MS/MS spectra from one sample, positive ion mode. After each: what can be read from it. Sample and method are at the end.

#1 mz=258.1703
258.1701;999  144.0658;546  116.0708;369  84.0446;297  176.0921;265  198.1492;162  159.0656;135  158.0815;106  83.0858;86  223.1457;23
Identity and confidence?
Ion formula C13H24NO4+; adduct and structure open. RT = 232 s

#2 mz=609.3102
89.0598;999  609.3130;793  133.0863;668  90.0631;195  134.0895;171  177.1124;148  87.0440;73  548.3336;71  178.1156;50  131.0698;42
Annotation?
C26H50NaO14+; most likely C26H50O14 as [M+Na]+. No structure assigned. This ion alone may not settle the call. RT = 264 s

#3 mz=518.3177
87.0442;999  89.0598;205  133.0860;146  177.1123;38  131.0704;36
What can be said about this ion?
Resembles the [M+NH4]+ spectrum of undecaethylene glycol (OCCOCCOCCOCCOCCOCCOCCOCCOCCOCCOCCO, m/z 520.3328); the precursor differs by -H2. Formula C22H44O12, [M+NH4]+. The formula is firmer than the structure. RT = 295 s

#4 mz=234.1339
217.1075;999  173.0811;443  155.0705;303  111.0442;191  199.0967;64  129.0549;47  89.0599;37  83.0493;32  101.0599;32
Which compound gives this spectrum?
Ion formula C10H20NO5+; adduct and structure open. RT = 277 s

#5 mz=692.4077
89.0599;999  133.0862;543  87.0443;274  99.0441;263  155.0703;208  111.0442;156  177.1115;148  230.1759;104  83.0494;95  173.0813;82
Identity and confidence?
C30H62NO16+; most likely C30H58O16 as [M+NH4]+. No structure assigned. RT = 282 s

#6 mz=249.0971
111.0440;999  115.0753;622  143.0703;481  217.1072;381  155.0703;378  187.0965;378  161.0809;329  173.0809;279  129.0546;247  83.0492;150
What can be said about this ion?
Ion formula C10H17O7+; adduct and structure open. RT = 286 s

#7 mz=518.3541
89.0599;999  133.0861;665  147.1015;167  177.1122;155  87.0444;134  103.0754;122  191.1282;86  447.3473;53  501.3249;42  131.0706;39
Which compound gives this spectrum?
C23H52NO11+; most likely C23H48O11 as [M+NH4]+. No structure assigned. Class: Organooxygen compounds. RT = 316 s

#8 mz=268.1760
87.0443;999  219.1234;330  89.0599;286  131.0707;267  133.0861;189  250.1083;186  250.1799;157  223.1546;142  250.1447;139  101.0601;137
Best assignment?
C11H26NO6+; most likely C11H22O6 as [M+NH4]+. No structure assigned. RT = 212 s.
Ranked candidates for C11H22O6 [M+NH4]+: methyl 3-[2-[2-(2-methoxyethoxy)ethoxy]ethoxy]propanoate, COCCOCCOCCOCCC(=O)OC, p=12%; not listed, p=88%

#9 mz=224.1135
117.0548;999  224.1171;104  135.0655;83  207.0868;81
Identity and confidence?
C8H18NO6+; most likely C8H14O6 as [M+NH4]+. No structure assigned. RT = 208 s.
Ranked candidates for C8H14O6 [M+NH4]+: 2-(2-hydroxypropanoyloxy)ethyl 2-hydroxypropanoate, CC(O)C(=O)OCCOC(=O)C(C)O, p=18%; not listed, p=82%

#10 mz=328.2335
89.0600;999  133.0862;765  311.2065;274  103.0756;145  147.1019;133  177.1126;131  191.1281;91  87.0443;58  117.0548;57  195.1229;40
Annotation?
C14H34NO7+; most likely C14H30O7 as [M+NH4]+. No structure assigned. RT = 237 s.
Ranked candidates for C14H30O7 [M+NH4]+: OCCCOCCOCCOCCOCCOCCCO, p=10%; OCCCOCCCOCCOCCOCCOCCO (in silico), p=5%; CC(O)COC(C)COCCOCCOCCOCCO (in silico), p=4%; not listed, p=81%

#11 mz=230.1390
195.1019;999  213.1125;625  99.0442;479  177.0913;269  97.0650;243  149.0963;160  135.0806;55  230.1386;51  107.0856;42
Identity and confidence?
Ion formula C11H20NO4+; adduct and structure open. RT = 248 s

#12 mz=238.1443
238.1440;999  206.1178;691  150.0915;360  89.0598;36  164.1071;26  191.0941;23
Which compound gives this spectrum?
Ion formula C13H20NO3+; adduct and structure open. RT = 234 s

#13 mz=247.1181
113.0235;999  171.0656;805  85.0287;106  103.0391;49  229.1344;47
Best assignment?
Ion formula C11H19O6+; adduct and structure open. RT = 213 s

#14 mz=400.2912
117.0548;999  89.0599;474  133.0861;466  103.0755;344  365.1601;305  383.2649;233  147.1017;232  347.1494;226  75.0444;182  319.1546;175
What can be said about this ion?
C18H42NO8+; most likely C18H38O8 as [M+NH4]+. No structure assigned. RT = 310 s

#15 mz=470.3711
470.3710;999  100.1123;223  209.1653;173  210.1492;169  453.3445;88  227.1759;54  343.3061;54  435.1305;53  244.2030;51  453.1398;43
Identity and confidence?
C24H48N5O4+; most likely C24H47N5O4 as [M+H]+. No structure assigned. RT = 210 s

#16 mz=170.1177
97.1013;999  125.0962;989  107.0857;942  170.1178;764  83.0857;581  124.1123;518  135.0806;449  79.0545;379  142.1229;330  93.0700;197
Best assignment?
Ion formula C9H16NO2+; adduct and structure open. RT = 242 s

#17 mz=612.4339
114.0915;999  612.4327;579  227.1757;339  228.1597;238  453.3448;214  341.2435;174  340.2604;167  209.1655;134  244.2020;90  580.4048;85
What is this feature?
C31H58N5O7+; most likely C31H57N5O7 as [M+H]+. No structure assigned. RT = 316 s.
Ranked candidates for C31H57N5O7 [M+H]+: COC(=O)CCCCC(=O)NCCCCCC(=O)NCCCCCC(=O)NCCCCCC(=O)NCCCCCC(N)=O (in silico), p=10%; not listed, p=90%

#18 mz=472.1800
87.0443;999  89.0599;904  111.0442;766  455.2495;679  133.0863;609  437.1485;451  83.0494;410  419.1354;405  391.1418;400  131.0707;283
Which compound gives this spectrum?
Ion formula C21H30NO11+; adduct and structure open. RT = 236 s

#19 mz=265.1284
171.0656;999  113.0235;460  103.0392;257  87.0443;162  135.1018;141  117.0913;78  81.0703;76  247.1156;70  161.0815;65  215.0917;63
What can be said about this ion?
C11H21O7+; most likely C11H20O7 as [M+H]+. No structure assigned. RT = 214 s

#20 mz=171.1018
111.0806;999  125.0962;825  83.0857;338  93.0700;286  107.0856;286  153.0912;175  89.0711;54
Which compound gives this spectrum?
C9H15O3+; most likely C9H14O3 as [M+H]+. No structure assigned. Class: Lactones. RT = 258 s

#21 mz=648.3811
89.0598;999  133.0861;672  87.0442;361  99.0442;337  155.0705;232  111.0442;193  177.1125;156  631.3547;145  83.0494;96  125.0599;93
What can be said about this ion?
C28H58NO15+; most likely C28H54O15 as [M+NH4]+. No structure assigned. RT = 273 s.
Ranked candidates for C28H54O15 [M+NH4]+: OCCOCCOCCOCCOCCOCCOC1COC2C(OCCOCCOCCOCCOCCO)COC12 (in silico), p=14%; not listed, p=86%

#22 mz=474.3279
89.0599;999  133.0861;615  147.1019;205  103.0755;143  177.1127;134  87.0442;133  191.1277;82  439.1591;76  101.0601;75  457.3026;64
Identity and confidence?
C21H48NO10+; most likely C21H44O10 as [M+NH4]+. No structure assigned. RT = 304 s

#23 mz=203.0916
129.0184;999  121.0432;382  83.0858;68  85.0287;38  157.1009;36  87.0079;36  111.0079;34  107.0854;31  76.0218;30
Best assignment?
C9H15O5+; most likely C9H14O5 as [M+H]+. No structure assigned. RT = 263 s

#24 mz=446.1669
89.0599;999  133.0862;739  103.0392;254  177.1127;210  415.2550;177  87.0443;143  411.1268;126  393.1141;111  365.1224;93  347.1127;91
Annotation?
C19H28NO11+; most likely C19H24O11 as [M+NH4]+. No structure assigned. RT = 228 s

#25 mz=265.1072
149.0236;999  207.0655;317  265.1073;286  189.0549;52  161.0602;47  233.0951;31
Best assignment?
Ion formula C14H17O5+; adduct and structure open. RT = 319 s

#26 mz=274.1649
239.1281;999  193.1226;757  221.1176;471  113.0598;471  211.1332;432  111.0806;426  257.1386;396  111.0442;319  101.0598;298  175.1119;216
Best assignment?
Ion formula C13H24NO5+; adduct and structure open. RT = 302 s

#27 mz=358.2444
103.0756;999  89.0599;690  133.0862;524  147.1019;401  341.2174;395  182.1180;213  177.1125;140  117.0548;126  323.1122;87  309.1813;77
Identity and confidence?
Ion formula C15H36NO8+; adduct and structure open. RT = 238 s

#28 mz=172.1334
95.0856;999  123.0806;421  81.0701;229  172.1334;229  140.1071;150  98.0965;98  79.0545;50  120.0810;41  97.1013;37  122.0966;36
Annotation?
Ion formula C9H18NO2+; adduct and structure open. RT = 289 s

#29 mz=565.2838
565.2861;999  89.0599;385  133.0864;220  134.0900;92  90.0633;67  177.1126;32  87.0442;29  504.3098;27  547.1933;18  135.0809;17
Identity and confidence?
C24H46NaO13+; most likely C24H46O13 as [M+Na]+. No structure assigned. This ion alone may not settle the call. RT = 253 s

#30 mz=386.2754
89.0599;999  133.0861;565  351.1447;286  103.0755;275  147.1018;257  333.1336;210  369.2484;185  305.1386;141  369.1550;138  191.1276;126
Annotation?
C17H40NO8+; most likely C17H36O8 as [M+NH4]+. No structure assigned. RT = 282 s

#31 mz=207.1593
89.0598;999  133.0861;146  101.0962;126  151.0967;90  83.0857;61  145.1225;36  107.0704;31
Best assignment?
Best structure, with high confidence: Triethylene glycol monobutyl ether, CCCCOCCOCCOCCO (C10H22O4, [M+H]+). RT = 317 s.
Ranked candidates for C10H22O4 [M+H]+: Triethylene glycol monobutyl ether, CCCCOCCOCCOCCO, p=98%; not listed, p=2%

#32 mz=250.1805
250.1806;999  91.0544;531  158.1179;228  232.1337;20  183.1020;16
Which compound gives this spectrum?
C15H24NO2+; most likely C15H24NO2 as [M]+. No structure assigned. RT = 214 s.
Ranked candidates: C[N+](C)(CCCCCC(=O)O)Cc1ccccc1 as [M]+ (in silico), p=21%; 8-(benzylamino)octanoic acid, O=C(O)CCCCCCCNCc1ccccc1 as [M+H]+, p=3%; not listed, p=76%

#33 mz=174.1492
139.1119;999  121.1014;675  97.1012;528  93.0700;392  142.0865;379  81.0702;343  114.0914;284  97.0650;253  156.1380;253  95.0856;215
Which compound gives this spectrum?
C9H20NO2+; most likely C9H19NO2 as [M+H]+. No structure assigned. RT = 249 s

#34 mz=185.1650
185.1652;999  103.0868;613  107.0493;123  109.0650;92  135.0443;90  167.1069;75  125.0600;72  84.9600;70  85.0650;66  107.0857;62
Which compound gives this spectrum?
Ion formula C10H21N2O+; adduct and structure open. RT = 246 s

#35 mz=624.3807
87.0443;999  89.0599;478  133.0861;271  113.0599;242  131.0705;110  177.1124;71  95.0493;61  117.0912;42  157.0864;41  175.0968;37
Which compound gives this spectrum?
Ion formula C26H58NO15+; adduct and structure open. This ion alone may not settle the call. RT = 262 s

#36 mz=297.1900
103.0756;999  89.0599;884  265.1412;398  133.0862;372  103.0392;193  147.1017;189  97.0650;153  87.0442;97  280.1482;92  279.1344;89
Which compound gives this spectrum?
C13H29O7+; most likely C13H28O7 as [M+H]+. No structure assigned. RT = 218 s.
Ranked candidates for C13H28O7 [M+H]+: hexaethylene glycol monomethyl ether, COCCOCCOCCOCCOCCOCCO, p=46%; not listed, p=54%

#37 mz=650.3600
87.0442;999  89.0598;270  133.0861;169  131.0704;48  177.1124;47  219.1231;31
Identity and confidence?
C27H56NO16+; most likely C27H52O16 as [M+NH4]+. No structure assigned. RT = 322 s.
Ranked candidates for C27H52O16 [M+NH4]+: COC(=O)COCCOCCOCCOCCOCCOCCOCCOCCOCCOCCOCCOCC(=O)O, p=30%; not listed, p=70%

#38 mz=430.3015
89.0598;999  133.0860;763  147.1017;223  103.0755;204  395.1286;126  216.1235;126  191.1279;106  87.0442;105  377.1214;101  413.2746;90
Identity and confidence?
C19H44NO9+; most likely C19H40O9 as [M+NH4]+. No structure assigned. RT = 293 s

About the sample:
Source given for the study: environmental samples
Mass spectrometer: Q Exactive
Setting: coral reef, Moorea
Extract: solid-phase extraction (PPL)
Material: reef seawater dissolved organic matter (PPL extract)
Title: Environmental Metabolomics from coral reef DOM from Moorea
